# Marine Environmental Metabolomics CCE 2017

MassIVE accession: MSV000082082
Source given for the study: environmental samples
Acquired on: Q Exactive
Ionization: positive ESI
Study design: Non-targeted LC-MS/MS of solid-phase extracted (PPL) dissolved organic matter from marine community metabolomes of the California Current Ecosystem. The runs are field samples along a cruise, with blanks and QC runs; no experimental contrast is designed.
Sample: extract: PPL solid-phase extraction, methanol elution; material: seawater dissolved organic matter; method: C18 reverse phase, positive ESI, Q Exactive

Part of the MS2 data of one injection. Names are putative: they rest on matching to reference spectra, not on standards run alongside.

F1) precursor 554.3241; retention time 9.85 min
86.097(2401) C5H12N+, 104.107(9531) C5H14NO+, 125.000(1152) C2H6O4P+, 184.073(10000) C5H15NO4P+, 536.314(682) C29H47NO6P+ (H2O lost), 554.327(1523) C29H49NO7P+ (precursor)
Call: Level 3: LPC 21:6 | C29H48NO7P | [M+H]+.

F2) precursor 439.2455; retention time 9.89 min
81.070(781) C6H9+, 85.101(886) C6H13+, 95.086(1475) C7H11+, 98.984(1483) H4O4P+, 109.101(825) C8H13+, 137.000(426) C3H6O4P+, 155.010(4829) C3H8O5P+, 211.206(649) C14H27O+, 285.242(10000) C17H33O3+, 421.235(1013) C20H38O7P+ (H2O lost)
Call: Composition C20H40O8P+; not identified further. Likely class: Glycerophospholipids.

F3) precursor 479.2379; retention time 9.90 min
81.070(523) C6H9+, 85.101(467) C6H13+, 95.086(900) C7H11+, 109.101(451) C8H13+, 176.992(4609) C3H7NaO5P+, 195.003(9473) C3H9NaO6P+, 269.040(765) C6H15NaO8P+, 285.242(6602) C17H33O3+, 325.234(422) C17H34NaO4+, 338.277(944), 387.191(1689) C17H33NaO6P+ (C3H8O3 lost), 405.202(535) C17H35NaO7P+ (C3H6O2 lost), 461.227(1049) C20H39NaO8P+ (H2O lost), 479.238(10000) C20H41NaO9P+ (precursor)
Call: [M+Na]+ of LPG 14:0, C20H41O9P.

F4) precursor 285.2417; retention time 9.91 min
81.070(1032) C6H9+, 83.086(380) C6H11+, 85.101(1083) C6H13+, 89.060(200), 95.086(1851) C7H11+, 97.101(369) C7H13+, 109.101(831) C8H13+, 111.117(306) C8H15+, 123.117(383) C9H15+, 137.132(242) C10H17+, 172.953(276), 211.205(367) C14H27O+ (C3H6O2 lost), 229.217(256) C14H29O2+ (C3H4O lost), 285.242(10000) C17H33O3+ (precursor)
Call: Composition C17H33O3+; not identified further. Possibly an in-source product of F2.

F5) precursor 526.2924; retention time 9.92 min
79.054(1848) C6H7+, 81.070(1378) C6H9+, 91.054(2012) C7H7+, 93.070(2002) C7H9+, 95.086(1066) C7H11+, 105.070(1271) C8H9+, 107.086(901) C8H11+, 117.070(776) C9H9+, 119.086(1162) C9H11+, 121.101(578) C9H13+, 131.086(1111) C10H11+, 133.101(713) C10H13+, 145.101(661), 385.274(10000) C25H37O3+
Call: lysophosphatidylethanolamine; LPE 22:6; C27H44NO7P; [M+H]+.

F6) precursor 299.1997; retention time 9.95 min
105.070(6313) C8H9+, 107.086(4431) C8H11+, 119.086(9360) C9H11+, 121.101(4805) C9H13+, 131.086(6196) C10H11+, 143.086(5981) C11H11+, 145.101(4336), 147.117(4512) C11H15+, 157.101(6680), 171.117(10000) C13H15+, 189.127(6660) C13H17O+, 197.133(5127) C15H17+, 199.148(4502) C15H19+, 299.199(8853) C20H27O2+ (precursor)
Call: The ion is best explained as C20H27O2+.

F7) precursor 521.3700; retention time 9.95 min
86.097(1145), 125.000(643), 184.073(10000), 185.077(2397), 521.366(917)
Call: No annotation.

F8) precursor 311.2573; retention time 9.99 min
79.054(859) C6H7+, 81.070(2739) C6H9+, 83.086(2539) C6H11+, 93.070(1440) C7H9+, 95.086(2629) C7H11+, 97.101(1848) C7H13+, 107.086(1147) C8H11+, 109.101(1112) C8H13+, 111.117(606) C8H15+, 121.101(2209) C9H13+, 123.117(714) C9H15+, 135.117(1816) C10H15+, 149.133(767) C11H17+, 311.257(10000) C19H35O3+ (precursor)
Call: Formula only (level 4): ion C19H35O3+; adduct uncertain.

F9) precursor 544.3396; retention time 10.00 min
86.097(1849) C5H12N+, 104.107(4592) C5H14NO+, 125.000(851) C2H6O4P+, 184.073(10000) C5H15NO4P+, 544.341(713) C28H51NO7P+ (precursor)
Call: Level 3: LPC 20:4 | C28H50NO7P | [M+H]+. Double-bond position and branching are not determined.

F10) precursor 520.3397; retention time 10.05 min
86.097(1622) C5H12N+, 104.107(5825) C5H14NO+, 125.000(675) C2H6O4P+, 184.073(10000) C5H15NO4P+, 236.149(520), 502.329(623) C26H49NO6P+ (H2O lost)
Call: Level 3: LPC 18:2 | C26H50NO7P | [M+H]+.

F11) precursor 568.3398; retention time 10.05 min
86.097(1727) C5H12N+, 104.107(4500) C5H14NO+, 125.000(822) C2H6O4P+, 184.073(10000) C5H15NO4P+, 550.329(464) C30H49NO6P+ (H2O lost), 568.342(796) C30H51NO7P+ (precursor)
Call: LPC 22:6, C30H50NO7P, [M+H]+; lysophosphatidylcholine by its class-specific fragments.

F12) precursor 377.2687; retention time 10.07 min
81.070(3538) C6H9+, 95.085(2988) C7H11+, 119.086(3401) C9H11+, 121.101(3032) C9H13+, 131.086(3970) C10H11+, 133.101(3633) C10H13+, 145.101(3801), 159.117(3660) C12H15+, 173.132(3562) C13H17+, 187.148(3594) C14H19+, 201.164(5059) C15H21+, 267.210(8145) C20H27+, 285.221(10000) C20H29O+ (C3H8O3 lost), 377.269(7480) C23H37O4+ (precursor)
Call: Composition C23H37O4+; not identified further.

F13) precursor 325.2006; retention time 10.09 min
111.044(555) C6H7O2+, 153.055(822) C8H9O3+, 181.050(545) C9H9O4+, 191.107(541) C12H15O2+, 209.117(10000) C12H17O3+, 237.112(9033) C13H17O4+ (C5H12O lost), 269.138(1902) C14H21O5+ (C4H8 lost), 293.174(745) C17H25O4+ (CH4O lost), 325.203(449) C18H29O5+ (precursor)
Call: Ion formula probably C18H29O5+.

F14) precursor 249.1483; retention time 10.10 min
85.029(10000) C4H5O2+, 107.049(997) C7H7O+, 107.086(415) C8H11+, 127.039(3660) C6H7O3+, 149.060(410) C9H9O2+, 166.063(580), 249.148(1458) C15H21O3+ (precursor)
Call: Composition C15H21O3+; not identified further.

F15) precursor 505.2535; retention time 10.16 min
81.070(511) C6H9+, 83.086(494) C6H11+, 95.086(457) C7H11+, 121.101(384) C9H13+, 135.117(378) C10H15+, 176.992(4138) C3H7NaO5P+, 195.003(8516) C3H9NaO6P+, 269.039(660), 311.258(4597) C19H35O3+, 351.251(495) C19H36NaO4+, 413.207(1469) C19H35NaO6P+ (C3H8O3 lost), 431.218(410) C19H37NaO7P+ (C3H6O2 lost), 487.243(1010) C22H41NaO8P+ (H2O lost), 505.254(10000) C22H43NaO9P+ (precursor)
Call: [M+Na]+ of LPG 16:1, C22H43O9P.

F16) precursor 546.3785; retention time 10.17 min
79.054(182) C6H7+, 81.070(128) C6H9+, 86.096(338), 91.054(256) C7H7+, 93.070(156) C7H9+, 100.112(673) C6H14N+, 104.107(441), 105.070(131) C8H9+, 125.000(174), 144.102(548) C7H14NO2+, 162.113(341) C7H16NO3+, 184.073(2498), 236.149(1409) C10H22NO5+, 546.379(10000) C32H52NO6+ (precursor)
Call: [M+H]+ of LDGTS 22:6, C32H51NO6 (rule-based lipid annotation). The chain is known only by its carbons and double bonds.

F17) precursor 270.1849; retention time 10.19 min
81.070(419) C6H9+, 107.086(905) C8H11+, 125.060(468), 129.109(410), 135.080(493) C9H11O+, 135.117(1969) C10H15+, 214.123(683) C14H16NO+ (C4H8 lost), 223.268(417), 270.184(10000) C18H24NO+ (precursor)
Call: Ion formula probably C18H24NO+.
Chance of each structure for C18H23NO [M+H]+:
- 5,9-dimethyl-N-phenyldeca-2,4,8-trienamide, CC(C)=CCCC(C)=CC=CC(=O)Nc1ccccc1 (0.08)
- CC1=CCCC(C)(C)C1C=CC(=O)Nc1ccccc1 (0.07)
- none of these (0.85)

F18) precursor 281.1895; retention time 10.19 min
105.070(4565) C8H9+, 107.086(2502) C8H11+, 119.086(4978) C9H11+, 133.101(5312) C10H13+, 143.086(7495) C11H11+, 156.094(2952) C12H12+•, 157.101(3425), 159.081(2416) C11H11O+, 161.096(3301) C11H13O+, 171.117(6450) C13H15+, 207.117(2439) C16H15+ (C4H10O lost), 221.133(2749) C17H17+ (C3H8O lost), 263.179(2725) C20H23+ (H2O lost), 281.190(10000) C20H25O+ (precursor)
Call: Composition C20H25O+; not identified further.

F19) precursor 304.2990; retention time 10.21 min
91.054(4661) C7H7+, 212.237(2551) C14H30N+ (C7H8 lost), 304.299(10000) C21H38N+ (precursor)
Call: Composition C21H38N+; not identified further. Likely class: Benzene and substituted derivatives.

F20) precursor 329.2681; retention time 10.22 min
81.070(7456) C6H9+, 83.086(4873) C6H11+, 93.070(2917) C7H9+, 95.086(6016) C7H11+, 97.101(4136) C7H13+, 107.086(3674) C8H11+, 109.101(3083) C8H13+, 121.101(10000) C9H13+, 123.117(3291) C9H15+, 135.117(8174) C10H15+, 149.133(3818) C11H17+, 219.211(9131) C16H27+, 237.221(7417) C16H29O+ (C3H8O3 lost), 311.257(6382) C19H35O3+ (H2O lost)
Call: Composition C19H37O4+; not identified further. Likely class: Glycerolipids.

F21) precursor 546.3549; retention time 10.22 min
86.097(1510) C5H12N+, 104.107(5962) C5H14NO+, 125.000(718) C2H6O4P+, 184.073(10000) C5H15NO4P+, 236.149(729), 528.346(708) C28H51NO6P+ (H2O lost)
Call: Level 3: LPC 20:3 | C28H52NO7P | [M+H]+.

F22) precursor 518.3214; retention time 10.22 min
86.097(1309) C5H12N+, 104.107(10000) C5H14NO+, 146.982(1760) C2H5NaO4P+, 313.273(998) C19H37O3+, 459.248(6182) C21H41NaO7P+ (C3H9N lost), 518.322(1736) C24H50NNaO7P+ (precursor)
Call: Lipid LPC 16:0 (C24H50NO7P, [M+Na]+), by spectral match. (lysophosphatidylcholine)

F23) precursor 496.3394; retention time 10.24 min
86.096(1727) C5H12N+, 104.107(7993) C5H14NO+, 125.000(691) C2H6O4P+, 184.073(10000) C5H15NO4P+, 478.329(856) C24H49NO6P+ (H2O lost), 496.340(1954) C24H51NO7P+ (precursor)
Call: Level 3: LPC 16:0 | C24H50NO7P | [M+H]+.

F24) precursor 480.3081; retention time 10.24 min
81.070(776) C6H9+, 83.086(734) C6H11+, 93.070(430) C7H9+, 95.086(715) C7H11+, 97.101(676) C7H13+, 107.085(401) C8H11+, 109.101(437) C8H13+, 121.101(571) C9H13+, 135.117(493) C10H15+, 168.078(1166) C5H15NO3P+, 339.290(10000) C21H39O3+
Call: LPE 18:1, C23H46NO7P, [M+H]+; lysophosphatidylethanolamine by its class-specific fragments.

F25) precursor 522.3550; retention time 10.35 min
86.097(1783) C5H12N+, 104.107(6992) C5H14NO+, 125.000(776) C2H6O4P+, 184.073(10000) C5H15NO4P+, 504.345(721) C26H51NO6P+ (H2O lost), 522.355(1692) C26H53NO7P+ (precursor)
Call: Fragments are those of a lysophosphatidylcholine. Mass fits LPC 18:1, C26H52NO7P, as [M+H]+.

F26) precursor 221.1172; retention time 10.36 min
133.101(434) C10H13+ (C3H4O3 lost), 137.060(1328) C8H9O2+ (C5H8O lost), 161.096(10000) C11H13O+ (C2H4O2 lost), 165.055(7144) C9H9O3+ (C4H8 lost), 175.112(2388) C12H15O+ (CH2O2 lost), 179.107(5889) C11H15O2+ (C2H2O lost), 203.107(2189) C13H15O2+ (H2O lost), 221.117(6421) C13H17O3+ (precursor)
Call: Composition C13H17O3+; not identified further.

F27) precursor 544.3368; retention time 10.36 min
86.097(1581) C5H12N+, 104.107(10000) C5H14NO+, 146.982(2222) C2H5NaO4P+, 184.073(1128), 339.290(1080) C21H39O3+, 485.264(6602) C23H43NaO7P+ (C3H9N lost), 544.337(1942) C26H52NNaO7P+ (precursor)
Call: Lipid LPC 18:1 (C26H52NO7P, [M+Na]+), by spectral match. Class: lysophosphatidylcholine.

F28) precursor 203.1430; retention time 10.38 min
119.086(270) C9H11+ (C5H8O lost), 157.101(587), 161.096(238) C11H13O+ (C3H6 lost), 161.132(260) C12H17+ (C2H2O lost), 170.109(1289) C13H14+•, 185.133(3083) C14H17+ (H2O lost), 203.143(10000) C14H19O+ (precursor)
Call: Composition C14H19O+; not identified further.

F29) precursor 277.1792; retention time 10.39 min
93.070(760) C7H9+, 95.086(759) C7H11+, 119.086(1283) C9H11+, 133.101(697) C10H13+, 147.045(761) C9H7O2+, 147.117(589) C11H15+, 161.096(10000) C11H13O+, 163.076(604) C10H11O2+, 165.055(4048) C9H9O3+, 175.113(2339) C12H15O+, 179.107(1788) C11H15O2+ (C6H10O lost), 203.107(6006) C13H15O2+ (C4H10O lost), 221.117(5234) C13H17O3+ (C4H8 lost), 277.179(2712) C17H25O3+ (precursor)
Call: Composition C17H25O3+; not identified further.
Chance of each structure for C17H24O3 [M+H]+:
- CC(C)(C)C1=CC(=CC(=O)CO)C=C(C(C)(C)C)C1=O (0.10)
- none of these (0.90)

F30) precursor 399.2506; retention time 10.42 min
83.086(2576) C6H11+, 98.984(1747) H4O4P+, 101.096(3958) C6H13O+ (*CCOCCCC), 125.000(676) C2H6O4P+, 143.010(1647) C2H8O5P+, 199.073(10000) C6H16O5P+, 299.161(3865) C12H28O6P+ (*OP(=O)(OCCOCCCC)OCCOCCCC), 399.255(591) C18H40O7P+ (precursor)
Call: Level 2: Tri(butoxyethyl)phosphate | C18H39O7P | [M+H]+ | CCCCOCCOP(=O)(OCCOCCCC)OCCOCCCC. Compound class: Organic phosphoric acids and derivatives.

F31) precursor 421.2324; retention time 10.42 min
141.089(195) C6H14NaO2+, 146.982(3364) C2H5NaO4P+, 203.044(671) C6H13NaO4P+, 221.055(1144) C6H15NaO5P+, 321.144(3213) C12H27NaO6P+, 421.233(10000) C18H39NaO7P+ (precursor)
Call: Likely formula C18H39O7P ([M+Na]+, ion C18H39NaO7P+). Likely class: Organic phosphoric acids and derivatives.
Chance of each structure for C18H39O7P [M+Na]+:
- Tri(butoxyethyl)phosphate, CCCCOCCOP(=O)(OCCOCCCC)OCCOCCCC (0.17)
- none of these (0.83)

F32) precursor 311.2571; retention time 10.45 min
81.070(979) C6H9+, 83.086(4736) C6H11+, 85.101(615) C6H13+, 93.070(623) C7H9+, 95.086(828) C7H11+, 97.065(509) C6H9O+, 97.101(4331) C7H13+, 107.086(598) C8H11+, 109.101(414) C8H13+, 111.117(1427) C8H15+, 121.101(870) C9H13+, 135.117(722) C10H15+, 149.133(383) C11H17+, 311.257(10000) C19H35O3+ (precursor)
Call: Composition C19H35O3+; not identified further. Likely class: Glycerolipids.

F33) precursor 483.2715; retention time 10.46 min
83.086(1637) C6H11+, 97.101(1652) C7H13+, 111.117(589) C8H15+, 121.101(400) C9H13+, 155.010(450) C3H8O5P+, 311.257(10000) C19H35O3+
Call: Likely formula C22H43O9P ([M+H]+, ion C22H44O9P+). Likely class: Glycerophospholipids.
